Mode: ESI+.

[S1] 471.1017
264.048 999 C10H11NNaO6+
248.054 535 C10H11NNaO5+
230.043 487 C10H9NNaO4+
471.101 441 C20H20N2NaO10+ (precursor)
335.085 418 C13H16N2NaO7+
128.032 336 C3H7NNaO3+
351.081 328 C13H16N2NaO8+
246.037 301 C10H9NNaO5+
159.005 292 C7H4NaO3+
143.010 147 C7H4NaO2+
215.064 143 C6H12N2NaO5+
197.053 90 C6H10N2NaO4+
312.102 89
312.134 87
78.027 64
78.030 54
407.957 44
208.061 42 C10H10NO4+
86.097 41 C5H12N+
180.137 34
Annotation: Ion C20H20N2NaO10+, likely [M+Na]+ of C20H20N2O10; structure open. Likely class: Peptidomimetics. (p = 0.99). RT 5.8 min.
Possible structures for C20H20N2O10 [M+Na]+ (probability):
  0.09 O=C(NC(CO)C(=O)OCC(NC(=O)c1cccc(O)c1O)C(=O)O)c1ccccc1O (in silico)
  0.08 O=C(NC(COC(=O)C(CO)NC(=O)c1cccc(O)c1O)C(=O)O)c1ccccc1O (in silico)
  0.83 something else

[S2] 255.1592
195.138 999 C12H19O2+ loss of C2H4O2
109.101 157 C8H13+
255.159 157 C14H23O4+ (precursor)
149.133 119 C11H17+
139.076 111 C8H11O2+
151.148 98 C11H19+
167.143 70 C11H19O+ loss of C3H4O3
95.086 57 C7H11+
137.096 51 C9H13O+
191.143 39
193.159 39
125.096 37
135.081 32
83.086 29
81.070 29
111.081 28
107.086 27
135.117 27
151.112 22
Annotation: The ion is C14H23O4+. (p = 0.99). RT 7.2 min.

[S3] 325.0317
222.022 999 C10H8NO3S+
307.021 263 C13H11N2O3S2+ loss of H2O
325.032 226 C13H13N2O4S2+ (precursor)
279.026 127 C12H11N2O2S2+ loss of CH2O2
261.015 118 C12H9N2OS2+ loss of CH2O2 + H2O
219.989 69 C10H6NOS2+
176.017 60 C9H6NOS+
Annotation: Ion C13H13N2O4S2+, likely [M+H]+ of C13H12N2O4S2; structure open. (p = 1.00). RT 6.7 min.
Possible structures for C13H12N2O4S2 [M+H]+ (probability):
  0.18 O=C(NC(CS)C(=O)O)c1csc(-c2ccccc2O)n1 (in silico)
  0.82 something else

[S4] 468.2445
217.107 999 C10H17O5+
173.081 779 C8H13O4+
155.070 747 C8H11O3+
433.208 411 C20H33O10+ loss of H2O + NH3
111.044 216 C6H7O2+
261.134 119 C12H21O6+
389.181 81 C18H29O9+ loss of C2H9NO2
129.055 72 C6H9O3+
199.097 55 C10H15O4+
345.156 49
101.060 44 C5H9O2+
83.050 38
323.171 34
86.097 32
Annotation: Ion C20H38NO11+, likely [M+NH4]+ of C20H34O11; structure open. Likely class: Carboxylic acids and derivatives. (p = 0.97). RT 5.8 min.
Possible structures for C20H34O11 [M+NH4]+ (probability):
  0.07 O=C(O)CCCCC(=O)OCCOCCOCCOCCOC(=O)CCCCC(=O)O
  0.05 O=C(CCCCC(=O)OCCOCCOC(=O)CCCCC(=O)OCCO)OCCO (in silico)
  0.88 something else

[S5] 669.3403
159.092 999 C10H11N2+
120.081 269 C8H10N+
391.177 221 C22H23N4O3+
244.109 101 C13H14N3O2+
187.087 97 C11H11N2O+
279.171 62 C15H23N2O3+
132.081 60 C9H10N+
538.249 49 C36H32N3O2+
510.251 49 C30H32N5O3+
130.065 44 C9H8N+
306.160 41 C19H20N3O+
289.133 35
170.060 33
216.113 32
334.155 31
86.097 27
205.098 25
312.119 22
312.153 20
Annotation: Ion C37H45N6O6+, likely [M+H]+ of C37H44N6O6; structure open. Likely class: Polypeptides. (p = 1.00). RT 5.9 min.

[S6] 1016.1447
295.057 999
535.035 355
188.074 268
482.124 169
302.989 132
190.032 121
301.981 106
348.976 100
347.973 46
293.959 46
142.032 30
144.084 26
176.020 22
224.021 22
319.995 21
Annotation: No confident match or formula. RT 6.9 min.

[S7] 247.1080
247.108 999 C13H15N2O3+ (precursor)
215.082 789 C12H11N2O2+ loss of CH4O
187.087 430 C11H11N2O+ loss of C2H4O2
219.113 211 C12H15N2O2+ loss of CO
124.087 59
120.044 28
Annotation: Ion C13H15N2O3+, likely [M+H]+ of C13H14N2O3; structure open. (p = 0.85). RT 5.9 min.
Possible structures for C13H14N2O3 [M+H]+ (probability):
  0.21 COC1CC2C(=O)Nc3ccccc3C(=O)N2C1
  0.08 COC1CCN2C(=O)c3ccccc3NC(=O)C12
  0.71 something else

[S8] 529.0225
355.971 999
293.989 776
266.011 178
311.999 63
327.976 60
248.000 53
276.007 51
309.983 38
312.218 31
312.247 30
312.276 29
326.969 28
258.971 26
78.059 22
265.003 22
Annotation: No annotation. RT 6.5 min.

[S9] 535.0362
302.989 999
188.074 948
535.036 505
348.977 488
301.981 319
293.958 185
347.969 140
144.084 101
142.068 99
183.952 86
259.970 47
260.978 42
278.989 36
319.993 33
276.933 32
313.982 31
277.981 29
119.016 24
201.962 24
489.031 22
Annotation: Not annotated. RT 6.2 min.

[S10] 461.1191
238.071 999 C11H12NO5+
137.023 179 C7H5O3+
206.045 122 C10H8NO4+
178.050 113 C9H8NO3+
120.066 82 C4H10NO3+
150.055 44 C8H8NO2+
256.082 43 C11H14NO6+
102.055 26
Annotation: Ion C21H21N2O10+, likely [M+H]+ of C21H20N2O10; structure open. Likely class: Benzene and substituted derivatives. (p = 0.98). RT 6.6 min.
Possible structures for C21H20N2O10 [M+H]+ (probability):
  0.46 C=C(NC(=O)c1cccc(O)c1O)C(=O)OCC(NC(=O)c1cccc(O)c1O)C(=O)OC
  0.03 O=C1CC(NC(=O)c2cccc(O)c2O)COC(=O)C(NC(=O)c2cccc(O)c2O)CO1 (in silico)
  0.51 something else

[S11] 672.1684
224.056 999 C10H10NO5+
208.061 413 C10H10NO4+
137.023 197 C7H5O3+
196.061 121 C9H10NO4+
178.050 115 C9H8NO3+
121.029 110 C7H5O2+
206.045 59 C10H8NO4+
162.055 53 C9H8NO2+
190.050 51 C10H8NO3+
157.061 39
180.066 38
431.108 37
150.055 35
312.193 26
312.228 24
242.066 22
293.077 21
106.050 20
Annotation: Ion C30H30N3O15+, likely [M+H]+ of C30H29N3O15; structure open. (p = 0.96). RT 6.3 min.
Possible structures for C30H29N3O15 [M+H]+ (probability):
  0.10 O=C(NC1COC(=O)C(NC(=O)c2cccc(O)c2O)COC(=O)C(NC(O)c2cccc(O)c2O)COC1=O)c1cccc(O)c1O
  0.06 O=C(NC(CO)C(=O)OCC(NC(=O)c1cccc(O)c1O)C(=O)OCC(NC(=O)c1cccc(O)c1O)C(=O)O)c1ccccc1O (in silico)
  0.04 O=C(NC(COC(=O)C(CO)NC(=O)c1cccc(O)c1O)C(=O)OCC(NC(=O)c1cccc(O)c1O)C(=O)O)c1ccccc1O (in silico)
  0.80 something else

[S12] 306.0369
261.015 999 C12H9N2OS2+ loss of CH3NO
306.037 935 C13H12N3O2S2+ (precursor)
203.027 171 C10H7N2OS+
104.017 84 C3H6NOS+
86.990 59 C3H3OS+
141.978 46 C5H4NS2+
Annotation: Ion C13H12N3O2S2+, likely [M+H]+ of C13H11N3O2S2; structure open. Likely class: Carboxylic acids and derivatives. (p = 0.94). RT 6.8 min.

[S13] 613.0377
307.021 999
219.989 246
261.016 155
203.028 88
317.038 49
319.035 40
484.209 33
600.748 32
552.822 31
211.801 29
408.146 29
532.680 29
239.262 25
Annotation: Unassigned. RT 7.0 min.

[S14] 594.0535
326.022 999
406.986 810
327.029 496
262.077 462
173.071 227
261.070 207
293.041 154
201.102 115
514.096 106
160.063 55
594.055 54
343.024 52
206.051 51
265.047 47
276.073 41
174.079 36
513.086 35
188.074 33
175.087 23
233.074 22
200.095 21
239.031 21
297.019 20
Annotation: Not annotated. RT 5.7 min.

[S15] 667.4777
211.144 999 C11H19N2O2+
183.149 879 C10H19N2O+
86.097 480 C5H12N+
324.229 446 C17H30N3O3+
455.323 375 C23H43N4O5+
342.239 261 C17H32N3O4+
185.165 195 C10H21N2O+
245.186 174 C12H25N2O3+
667.480 151 C34H63N6O7+ (precursor)
437.314 132 C23H41N4O4+
536.381 131 C28H50N5O5+
310.213 127 C16H28N3O3+
120.081 126 C8H10N+
423.296 122 C22H39N4O4+
213.160 113 C11H21N2O2+
312.081 90
395.302 84
199.181 72 C11H23N2O+
508.386 66 C27H50N5O4+
78.021 64
227.175 54 C12H23N2O2+
197.128 53 C10H17N2O2+
312.111 50
78.017 50
312.048 45
78.025 39
243.770 38
159.092 38
Annotation: Ion C34H63N6O7+, likely [M+H]+ of C34H62N6O7; structure open. (p = 0.99). RT 5.6 min.

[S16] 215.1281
111.044 999 C6H7O2+
101.060 754 C5H9O2+
129.055 625 C6H9O3+ loss of C5H10O
215.128 449 C11H19O4+ (precursor)
147.065 257 C6H11O4+ loss of C5H8
83.049 210 C5H7O+
197.118 54 C11H17O3+ loss of H2O
179.106 39
151.112 27
169.122 27
Annotation: The ion is C11H19O4+. (p = 1.00). RT 6.9 min.

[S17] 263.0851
190.032 999 C10H8NOS+ loss of C3H7NO
263.086 611 C13H15N2O2S+ (precursor)
217.098 320 C12H13N2O2+ loss of CH2S
112.022 231 C5H6NS+
231.059 152 C12H11N2OS+ loss of CH4O
144.048 118 C6H10NOS+
248.061 97
103.022 77 C4H7OS+
229.096 75
Annotation: The ion is C13H15N2O2S+. (p = 0.98). RT 6.4 min.

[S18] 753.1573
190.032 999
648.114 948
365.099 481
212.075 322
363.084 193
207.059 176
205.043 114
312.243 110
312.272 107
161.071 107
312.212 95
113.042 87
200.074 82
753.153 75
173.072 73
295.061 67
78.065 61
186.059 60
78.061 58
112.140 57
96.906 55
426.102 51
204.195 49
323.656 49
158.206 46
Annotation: Unassigned. RT 6.7 min.

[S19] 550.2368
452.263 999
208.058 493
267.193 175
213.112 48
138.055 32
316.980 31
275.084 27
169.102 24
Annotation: No confident match or formula. RT 6.9 min.

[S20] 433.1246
208.061 999 C10H10NO4+
121.029 293 C7H5O2+
180.066 160 C9H10NO3+
162.055 154 C9H8NO2+
134.060 43 C8H8NO+
157.061 31
277.082 24
Annotation: Ion C20H21N2O9+, likely [M+H]+ of C20H20N2O9; structure open. (p = 0.97). RT 6.4 min.
Possible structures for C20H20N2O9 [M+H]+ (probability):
  0.20 O=C(NC(COC(=O)C(CO)NC(=O)c1ccccc1O)C(=O)O)c1ccccc1O (in silico)
  0.80 something else

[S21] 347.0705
330.043 999 C16H12NO5S+ loss of NH3
258.059 645 C14H12NO2S+ loss of C2H3NO3
286.053 567 C15H12NO3S+ loss of CH3NO2
244.043 461 C13H10NO2S+
137.006 256 C7H5OS+
347.070 248 C16H15N2O5S+ (precursor)
285.070 238 C15H13N2O2S+ loss of CH2O3
302.049 205 C15H12NO4S+ loss of CH3NO
301.064 114 C15H13N2O3S+ loss of CH2O2
230.064 112 C13H12NOS+
284.038 94 C15H10NO3S+ loss of CH5NO2
216.048 87 C12H10NOS+
303.079 63 C15H15N2O3S+ loss of CO2
288.034 48 C14H10NO4S+ loss of C2H5NO
218.029 46
312.163 41
120.045 40
190.033 38
283.056 37
111.027 29
240.048 29
139.022 28
256.044 27
86.097 26
260.038 26
312.197 25
274.054 24
97.011 21
Annotation: The ion is C16H15N2O5S+. (p = 0.98). RT 6.2 min.

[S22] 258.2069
194.191 999 C13H24N+ loss of CH2O2 + H2O
212.201 966 C13H26NO+ loss of CH2O2
258.207 518 C14H28NO3+ (precursor)
95.086 225 C7H11+
240.197 183 C14H26NO2+ loss of H2O
121.101 182 C9H13+
177.164 135 C13H21+ loss of CH7NO3
81.070 121 C6H9+
109.101 112 C8H13+
114.055 97 C5H8NO2+
107.086 96 C8H11+
93.070 88 C7H9+
83.086 82 C6H11+
195.175 76 C13H23O+ loss of CH5NO2
79.054 65 C6H7+
135.117 61 C10H15+
100.039 58 C4H6NO2+
214.216 45 C13H28NO+ loss of CO2
96.081 38
97.102 36
110.096 33
111.117 32
97.065 32
82.065 29
165.164 29
111.080 25
78.053 24
98.097 23
Annotation: Ion C14H28NO3+, likely [M+H]+ of C14H27NO3; structure open. (p = 0.96). RT 6.3 min.
Possible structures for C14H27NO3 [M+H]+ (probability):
  0.13 2-amino-3-oxotetradecanoic acid, CCCCCCCCCCCC(=O)C(N)C(=O)O
  0.87 something else

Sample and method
Source: Escherichia coli
Instrument: Q Exactive
Preparation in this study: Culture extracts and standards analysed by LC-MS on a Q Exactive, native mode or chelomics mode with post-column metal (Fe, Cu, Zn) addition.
Study design: Benchmarking of a chelomics approach (post-column metal infusion to detect metal-binding compounds) against native metabolomics. Tested on E. coli Nissle culture extracts with domoic acid and on purified siderophore and domoic acid standards.
Sample: treatment: domoic acid; method: chelomics; strain: Nissle; material: culture extract
Project: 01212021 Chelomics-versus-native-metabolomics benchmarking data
